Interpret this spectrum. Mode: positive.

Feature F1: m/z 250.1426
(87.0802 1)[C5H11O+] (98.0961 4)[C6H12N+] (105.0616 1) (107.0724 1) (107.9753 1) (120.0807 1)[C8H10N+] (132.0801 1)[C9H10N+] (146.0951 1)[C10H12N+] (160.0747 1)[C10H10NO+ loss of C4H10O2] (178.0847 1)[C10H12NO2+ loss of C4H8O] (190.0853 1)[C11H12NO2+ loss of C3H8O] (190.1220 1)[C12H16NO+ loss of C2H4O2] (204.1009 1)[C12H14NO2+ loss of C2H6O] (204.1370 1)[C13H18NO+ loss of CH2O2] (205.0970 1) (208.9554 1) (214.1215 1)[C14H16NO+ loss of 2 H2O] (218.0933 1) (232.0968 1) (232.1322 12)[C14H18NO2+ loss of H2O] (250.1428 100)[precursor]
Call: Ion formula C14H20NO3+; adduct and structure open. Observed at 114 s.

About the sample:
Source given for the study: environmental samples
Acquired on: Q Exactive
Preparation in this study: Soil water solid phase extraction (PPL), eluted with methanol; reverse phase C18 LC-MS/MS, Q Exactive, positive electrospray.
Run details: extract: solid phase extraction (PPL), methanol; setting: Amazon rain-forest soil; material: soil dissolved organic matter; method: C18 reverse phase, positive mode, Q Exactive
Title: Soil DOM
Tags: DOM, Dissolved Organic Matter, Environmnetal Metabolomics, Soil
